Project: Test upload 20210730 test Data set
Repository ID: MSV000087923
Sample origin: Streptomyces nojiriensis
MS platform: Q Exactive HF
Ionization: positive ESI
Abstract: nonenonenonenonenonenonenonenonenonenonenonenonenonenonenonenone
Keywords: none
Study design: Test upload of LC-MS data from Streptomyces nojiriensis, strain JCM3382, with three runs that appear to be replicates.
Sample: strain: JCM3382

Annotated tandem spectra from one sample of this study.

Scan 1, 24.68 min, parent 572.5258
Dominant [over 60%]: 299.2579 [C18H35O3+], 313.2735 [C19H37O3+]
Major [25 to 60%]: 57.0707 [C4H9+], 71.0863 [C5H11+], 81.0704 [C6H9+], 83.0862 [C6H11+], 89.0603, 95.0859 [C7H11+], 109.1015 [C8H13+]
Minor [5 to 25%]: 69.0707 [C5H9+], 85.1017 [C6H13+], 97.1017 [C7H13+], 111.1171 [C8H15+], 123.1171 [C9H15+], 133.0861, 300.2622, 314.2764, 537.4877 [C34H65O4+ (loss of H2O + NH3)]
Assignment: [M+NH4]+ of DG 15:0_16:0, C34H66O5 (rule-based lipid annotation). Branching and the place of the chain on the backbone are not determined.

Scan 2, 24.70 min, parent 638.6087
Dominant [over 60%]: 283.2631 [C18H35O2+], 311.2943 [C20H39O2+]
Minor [5 to 25%]: 109.1017 [C8H13+], 284.2664, 312.2973
Trace [up to 5%]: 57.0708, 67.0549, 69.0706, 71.0863, 81.0708, 83.0861, 95.0860, 121.1015, 503.3721
Assignment: Ion formula C40H80NO4+; adduct and structure open. (p = 0.95)

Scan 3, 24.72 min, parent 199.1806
Dominant [over 60%]: 74.0971 [C4H12N+ (loss of C7H11NO)]
Major [25 to 60%]: 100.0760 [C5H10NO+ (loss of C6H13N)], 158.1540 [C9H20NO+ (loss of C2H3N)], 199.1798 [precursor]
Minor [5 to 25%]: 75.1003, 91.0548 [C7H7+ (loss of C4H16N2O)]
Trace [up to 5%]: 55.0684, 64.9781, 112.0580, 170.2193
Assignment: Ion formula C11H23N2O+; adduct and structure open. Likely class: Organic carbonic acids and derivatives. (p = 0.99)

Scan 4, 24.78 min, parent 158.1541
Dominant [over 60%]: 158.1539 [precursor]
Minor [5 to 25%]: 58.0659 [C3H8N+ (loss of C6H12O)], 92.1274, 102.0918 [C5H12NO+ (loss of C4H8)]
Trace [up to 5%]: 57.0566, 57.0706 [C4H9+ (loss of C5H11NO)], 90.9770, 99.0941
Assignment: Ion formula C9H20NO+; adduct and structure open. Possibly formed in the source. (p = 1.00)

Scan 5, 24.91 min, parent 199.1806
Dominant [over 60%]: 74.0971 [C4H12N+ (loss of C7H11NO)]
Major [25 to 60%]: 100.0761 [C5H10NO+ (loss of C6H13N)], 158.1540 [C9H20NO+ (loss of C2H3N)], 199.1802 [precursor]
Minor [5 to 25%]: 64.9779, 90.9770, 91.0548 [C7H7+ (loss of C4H16N2O)], 192.7725
Trace [up to 5%]: 57.9090, 75.1004, 100.0242
Assignment: Ion formula C11H23N2O+; adduct and structure open. Likely class: Organic carbonic acids and derivatives. (p = 0.99)

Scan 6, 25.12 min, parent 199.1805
Dominant [over 60%]: 74.0971 [C4H12N+ (loss of C7H11NO)]
Major [25 to 60%]: 158.1540 [C9H20NO+ (loss of C2H3N)], 199.1797 [precursor]
Minor [5 to 25%]: 90.9771, 91.0548 [C7H7+ (loss of C4H16N2O)], 100.0762 [C5H10NO+ (loss of C6H13N)], 106.8608, 181.1156
Trace [up to 5%]: 61.9362
Assignment: Ion formula C11H23N2O+; adduct and structure open. Likely class: Organic carbonic acids and derivatives. (p = 0.99)

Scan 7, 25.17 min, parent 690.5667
Dominant [over 60%]: 91.0547 [C7H7+]
Major [25 to 60%]: 57.0708 [C4H9+], 81.0705 [C6H9+], 95.0860 [C7H11+], 109.1015 [C8H13+], 417.2997 [C26H41O4+]
Minor [5 to 25%]: 69.0706 [C5H9+], 71.0862 [C5H11+], 83.0860 [C6H11+], 85.1017 [C6H13+], 97.1016 [C7H13+], 111.1170 [C8H15+], 123.1171 [C9H15+], 137.1323 [C10H17+], 169.0473, 418.3040, 431.3142, 537.4871
Assignment: Ion C42H76NO6+, likely [M+NH4]+ of C42H72O6; structure open. Likely class: Glycerolipids. (p = 0.95).
Chance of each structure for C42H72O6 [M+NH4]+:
- CCCCCCCCCCCCCCCC(=O)OCC(COC(=O)Cc1ccccc1)OC(=O)CCCCCCCCCCCCCC (in silico): 0.10
- CCCCCCCCCCCCCCCC(=O)OC(COC(=O)CCCCCCCCCCCCCC)COC(=O)Cc1ccccc1 (in silico): 0.05
- other: 0.85

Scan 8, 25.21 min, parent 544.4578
Dominant [over 60%]: 155.1431 [C10H19O+], 355.2841 [C21H39O4+ (loss of C10H23NO2)]
Major [25 to 60%]: 57.0708 [C4H9+], 71.0863 [C5H11+], 81.0705 [C6H9+], 95.0860 [C7H11+], 127.1118 [C8H15O+], 383.3146
Minor [5 to 25%]: 67.0549 [C5H7+], 85.1019 [C6H13+], 109.1016 [C8H13+], 137.1326 [C10H17+], 156.1463, 173.1176 [C9H17O3+], 271.1546 [C14H23O5+], 356.2890, 384.3189, 467.3735 [C28H51O5+ (loss of C3H11NO)]
Assignment: Ion C31H62NO6+, likely [M+NH4]+ of C31H58O6; structure open. Likely class: Glycerolipids. (p = 0.99)

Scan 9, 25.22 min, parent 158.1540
Dominant [over 60%]: 158.1540 [precursor]
Minor [5 to 25%]: 58.0659 [C3H8N+ (loss of C6H12O)], 90.9771, 102.0916 [C5H12NO+ (loss of C4H8)]
Trace [up to 5%]: 57.0710, 154.1180
Assignment: Ion C9H20NO+, likely [M+H]+ of C9H19NO; structure open. (p = 0.94)

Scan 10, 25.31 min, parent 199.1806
Dominant [over 60%]: 74.0971 [C4H12N+ (loss of C7H11NO)]
Major [25 to 60%]: 100.0761 [C5H10NO+ (loss of C6H13N)], 158.1539 [C9H20NO+ (loss of C2H3N)], 199.1804 [precursor]
Minor [5 to 25%]: 90.9771, 91.0546 [C7H7+ (loss of C4H16N2O)], 159.1579
Trace [up to 5%]: 65.0347
Assignment: Ion formula C11H23N2O+; adduct and structure open. (p = 0.99)

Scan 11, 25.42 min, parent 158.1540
Dominant [over 60%]: 158.1539 [precursor]
Minor [5 to 25%]: 58.0658 [C3H8N+ (loss of C6H12O)], 90.9768, 102.0916 [C5H12NO+ (loss of C4H8)]
Trace [up to 5%]: 61.0231, 97.9019
Assignment: Ion C9H20NO+, likely [M+H]+ of C9H19NO; structure open. (p = 0.92).
Chance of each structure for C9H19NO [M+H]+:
- 2,2,6,6-Tetramethyl-4-piperidinol, CC1(C)CC(O)CC(C)(C)N1: 0.09
- 2-ethyl-4,4,6-trimethyl-1,3-oxazinane, CCC1NC(C)(C)CC(C)O1: 0.04
- other: 0.87

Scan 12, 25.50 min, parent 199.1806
Dominant [over 60%]: 74.0971 [C4H12N+ (loss of C7H11NO)]
Major [25 to 60%]: 100.0761 [C5H10NO+ (loss of C6H13N)], 158.1540 [C9H20NO+ (loss of C2H3N)], 199.1802 [precursor]
Minor [5 to 25%]: 64.9783, 83.0858 [C6H11+ (loss of C5H12N2O)], 90.9772, 91.0548 [C7H7+ (loss of C4H16N2O)], 92.1277
Trace [up to 5%]: 104.1336, 172.1866
Assignment: Ion formula C11H23N2O+; adduct and structure open. Likely class: Organic carbonic acids and derivatives. (p = 0.99)

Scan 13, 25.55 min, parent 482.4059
Dominant [over 60%]: 89.0602, 133.0859
Minor [5 to 25%]: 57.0707 [C4H9+], 67.0549 [C5H7+], 71.0863 [C5H11+], 81.0704 [C6H9+], 83.0862 [C6H11+], 85.1019 [C6H13+], 103.0398 [C4H7O3+], 109.1017 [C8H13+], 177.1117, 221.9146, 283.1754 [C12H27O7+ (loss of C13H29N)], 480.3352
Trace [up to 5%]: 62.0608, 95.0858 [C7H11+], 211.0971, 222.0166
Assignment: Ion C25H56NO7+, likely [M+NH4]+ of C25H52O7; structure open. Likely class: Organooxygen compounds. (p = 0.94).
Chance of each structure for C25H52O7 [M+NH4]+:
- CCCCCCCCCCCCCOCCOCCOCCOCCOCCOCCO: 0.30
- CC(C)CCCCCCCCCCOCCOCCOCCOCCOCCOCCO: 0.11
- other: 0.59

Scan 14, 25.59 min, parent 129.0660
Dominant [over 60%]: 59.0612 [C2H7N2+ (loss of C3H2O2)], 60.0452 [C2H6NO+ (loss of C3H3NO)], 88.0762
Major [25 to 60%]: 83.0609 [C4H7N2+ (loss of CH2O2)]
Minor [5 to 25%]: 87.0558 [C3H7N2O+ (loss of C2H2O)], 89.0795
Trace [up to 5%]: 61.0486, 70.0659, 74.0972, 101.0713 [C4H9N2O+ (loss of CO)]
Assignment: Ion formula C5H9N2O2+; adduct and structure open. (p = 0.99)

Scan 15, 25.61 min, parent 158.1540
Dominant [over 60%]: 158.1539 [precursor]
Minor [5 to 25%]: 58.0660 [C3H8N+ (loss of C6H12O)], 90.9773, 92.1206, 102.0917 [C5H12NO+ (loss of C4H8)]
Trace [up to 5%]: 57.0707 [C4H9+ (loss of C5H11NO)], 66.8922, 101.0606, 156.0802
Assignment: Ion C9H20NO+, likely [M+H]+ of C9H19NO; structure open. (p = 0.95).
Chance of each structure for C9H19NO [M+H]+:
- 2-ethyl-4,4,6-trimethyl-1,3-oxazinane, CCC1NC(C)(C)CC(C)O1: 0.11
- 2,2,6,6-Tetramethyl-4-piperidinol, CC1(C)CC(O)CC(C)(C)N1: 0.05
- other: 0.84

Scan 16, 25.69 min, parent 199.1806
Dominant [over 60%]: 74.0971 [C4H12N+ (loss of C7H11NO)]
Major [25 to 60%]: 100.0761 [C5H10NO+ (loss of C6H13N)], 158.1541 [C9H20NO+ (loss of C2H3N)], 199.1799 [precursor]
Minor [5 to 25%]: 83.0858 [C6H11+ (loss of C5H12N2O)], 90.9772, 91.0546 [C7H7+ (loss of C4H16N2O)], 159.1573
Trace [up to 5%]: 64.9781, 138.0914
Assignment: Ion formula C11H23N2O+; adduct and structure open. Likely class: Organic carbonic acids and derivatives. (p = 0.99)

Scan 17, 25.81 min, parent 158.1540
Dominant [over 60%]: 158.1539 [precursor]
Minor [5 to 25%]: 57.0706 [C4H9+ (loss of C5H11NO)], 58.0659 [C3H8N+ (loss of C6H12O)], 90.9770, 102.0918 [C5H12NO+ (loss of C4H8)]
Trace [up to 5%]: 156.0812
Assignment: Ion C9H20NO+, likely [M+H]+ of C9H19NO; structure open. (p = 0.94)

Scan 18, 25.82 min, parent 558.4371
Dominant [over 60%]: 85.0653 [C5H9O+], 109.1015 [C8H13+], 369.2991
Major [25 to 60%]: 57.0708 [C4H9+], 67.0549 [C5H7+], 81.0705 [C6H9+], 89.0601, 95.0864 [C7H11+], 97.1016 [C7H13+], 133.0861, 173.1172 [C9H17O3+], 313.2002, 370.3045, 439.3407
Minor [5 to 25%]: 69.0707 [C5H9+], 83.0861 [C6H11+], 123.1175 [C9H15+], 440.3474
Assignment: Ion C31H60NO7+, likely [M+NH4]+ of C31H56O7; structure open. (p = 0.98)

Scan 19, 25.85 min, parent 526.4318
Dominant [over 60%]: 89.0603, 133.0857
Minor [5 to 25%]: 57.0708 [C4H9+], 95.0859 [C7H11+], 177.1126, 183.1751 [C12H23O+]
Trace [up to 5%]: 59.0445, 71.0859 [C5H11+], 90.0552, 90.8718, 97.1018 [C7H13+], 150.9972, 226.9448, 415.1549
Assignment: Ion C27H60NO8+, likely [M+NH4]+ of C27H56O8; structure open. Likely class: Organooxygen compounds. (p = 0.93).
Chance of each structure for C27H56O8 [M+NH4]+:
- CCCCCCCCCCCCCOCCOCCOCCOCCOCCOCCOCCO: 0.19
- CCCCCCCCCCCC(C)OCCOCCOCCOCCOCCOCCOCCO (in silico): 0.10
- other: 0.71

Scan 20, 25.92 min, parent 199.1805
Dominant [over 60%]: 74.0972 [C4H12N+ (loss of C7H11NO)]
Major [25 to 60%]: 100.0761 [C5H10NO+ (loss of C6H13N)], 158.1539 [C9H20NO+ (loss of C2H3N)], 199.1804 [precursor]
Minor [5 to 25%]: 90.9775, 91.0548 [C7H7+ (loss of C4H16N2O)], 92.1267
Assignment: Ion formula C11H23N2O+; adduct and structure open. Likely class: Organic carbonic acids and derivatives. (p = 0.99)

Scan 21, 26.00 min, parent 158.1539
Dominant [over 60%]: 158.1539 [precursor]
Minor [5 to 25%]: 58.0658 [C3H8N+ (loss of C6H12O)], 102.0916 [C5H12NO+ (loss of C4H8)]
Trace [up to 5%]: 59.0499 [C3H7O+ (loss of C6H13N)], 71.0781, 74.0432, 90.9772
Assignment: Ion C9H20NO+, likely [M+H]+ of C9H19NO; structure open. (p = 0.95).
Chance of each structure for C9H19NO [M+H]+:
- 2,2,6,6-Tetramethyl-4-piperidinol, CC1(C)CC(O)CC(C)(C)N1: 0.14
- other: 0.86

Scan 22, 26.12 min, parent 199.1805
Dominant [over 60%]: 74.0971 [C4H12N+ (loss of C7H11NO)]
Major [25 to 60%]: 100.0762 [C5H10NO+ (loss of C6H13N)], 158.1540 [C9H20NO+ (loss of C2H3N)], 199.1801 [precursor]
Minor [5 to 25%]: 64.9781, 75.1007, 83.0859 [C6H11+ (loss of C5H12N2O)], 90.9771, 91.0548 [C7H7+ (loss of C4H16N2O)], 95.0856 [C7H11+ (loss of C4H12N2O)], 159.1207, 195.1848
Trace [up to 5%]: 65.9283, 82.9974, 89.1118
Assignment: Ion formula C11H23N2O+; adduct and structure open. Likely class: Organic carbonic acids and derivatives. (p = 0.99)

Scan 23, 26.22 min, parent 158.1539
Dominant [over 60%]: 158.1539 [precursor]
Minor [5 to 25%]: 58.0660 [C3H8N+ (loss of C6H12O)], 90.9771, 102.0917 [C5H12NO+ (loss of C4H8)]
Trace [up to 5%]: 123.1168 [C9H15+ (loss of H2O + NH3)]
Assignment: Ion C9H20NO+, likely [M+H]+ of C9H19NO; structure open. (p = 0.92).
Chance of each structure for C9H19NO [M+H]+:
- 2,2,6,6-Tetramethyl-4-piperidinol, CC1(C)CC(O)CC(C)(C)N1: 0.37
- other: 0.63

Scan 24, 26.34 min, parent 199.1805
Dominant [over 60%]: 74.0971 [C4H12N+ (loss of C7H11NO)]
Major [25 to 60%]: 91.0548 [C7H7+ (loss of C4H16N2O)], 100.0761 [C5H10NO+ (loss of C6H13N)], 158.1538 [C9H20NO+ (loss of C2H3N)], 199.1797 [precursor]
Minor [5 to 25%]: 75.1001, 90.9772, 98.0632, 159.1579, 181.1158
Trace [up to 5%]: 64.9781
Assignment: Ion formula C11H23N2O+; adduct and structure open. Likely class: Organic carbonic acids and derivatives. (p = 0.99)

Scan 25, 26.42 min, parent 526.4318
Dominant [over 60%]: 89.0602, 133.0859
Minor [5 to 25%]: 57.0708 [C4H9+], 71.0863 [C5H11+], 90.0629, 109.1013 [C8H13+], 110.0987, 134.0895, 177.1123
Trace [up to 5%]: 83.0858 [C6H11+], 104.0140, 194.8370, 350.9450, 401.3309
Assignment: Ion C27H60NO8+, likely [M+NH4]+ of C27H56O8; structure open. Likely class: Organooxygen compounds. (p = 0.92).
Chance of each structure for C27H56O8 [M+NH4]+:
- CCCCCCCCCCCCCOCCOCCOCCOCCOCCOCCOCCO: 0.19
- CCCCCCCCCCCC(C)OCCOCCOCCOCCOCCOCCOCCO (in silico): 0.10
- other: 0.71

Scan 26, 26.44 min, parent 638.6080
Dominant [over 60%]: 283.2628 [C18H35O2+], 311.2942 [C20H39O2+]
Minor [5 to 25%]: 71.0863 [C5H11+], 89.0600, 95.0861 [C7H11+], 101.0716, 109.1016 [C8H13+], 237.0802, 284.2664, 312.2981
Trace [up to 5%]: 57.0707 [C4H9+], 69.0704, 83.0860, 88.0763, 97.1017, 111.1172, 264.2684 [C18H34N+], 503.3734
Assignment: Ion formula C40H80NO4+; adduct and structure open. (p = 0.95)

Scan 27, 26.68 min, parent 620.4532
Dominant [over 60%]: 91.0547 [C7H7+], 109.1014 [C8H13+]
Major [25 to 60%]: 67.0550 [C5H7+], 81.0705 [C6H9+], 83.0861 [C6H11+], 95.0858 [C7H11+], 173.1169 [C9H17O3+], 347.1853 [C20H27O5+], 431.3153 [C27H43O4+ (loss of C9H19NO3)], 467.3729 [C28H51O5+ (loss of C8H11NO2)]
Minor [5 to 25%]: 57.0706 [C4H9+], 69.0706 [C5H9+], 71.0862 [C5H11+], 85.1016 [C6H13+], 97.1014 [C7H13+], 155.1067 [C9H15O2+], 432.3186, 468.3762
Assignment: Ion C36H62NO7+, likely [M+NH4]+ of C36H58O7; structure open. Likely class: Glycerolipids. (p = 0.98)

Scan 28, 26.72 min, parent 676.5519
Dominant [over 60%]: 91.0547 [C7H7+], 417.2991
Major [25 to 60%]: 57.0707 [C4H9+], 69.0706 [C5H9+], 71.0863 [C5H11+], 81.0704 [C6H9+], 83.0860 [C6H11+], 85.1017 [C6H13+], 95.0860 [C7H11+], 97.1015 [C7H13+], 109.1015 [C8H13+], 111.1168 [C8H15+], 418.3045, 523.4727 [C33H63O4+ (loss of C8H11NO2)]
Minor [5 to 25%]: 67.0551 [C5H7+], 123.1171 [C9H15+], 137.1330 [C10H17+], 524.4753
Assignment: Ion C41H74NO6+, likely [M+NH4]+ of C41H70O6; structure open. (p = 0.97)

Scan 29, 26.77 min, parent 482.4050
Dominant [over 60%]: 89.0602, 133.0858
Minor [5 to 25%]: 57.0706 [C4H9+], 81.0703 [C6H9+], 95.0861 [C7H11+], 109.1014 [C8H13+], 134.0894, 154.1224 [C9H16NO+], 173.1174 [C9H17O3+], 177.1127, 195.0993, 196.1037, 480.3373
Trace [up to 5%]: 71.0863 [C5H11+], 97.1014 [C7H13+], 163.8496, 283.1734, 436.1593
Assignment: Ion C25H56NO7+, likely [M+NH4]+ of C25H52O7; structure open. (p = 0.90).
Chance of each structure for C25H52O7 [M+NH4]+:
- CCCCCCCCCCCCCOCCOCCOCCOCCOCCOCCO: 0.26
- other: 0.74
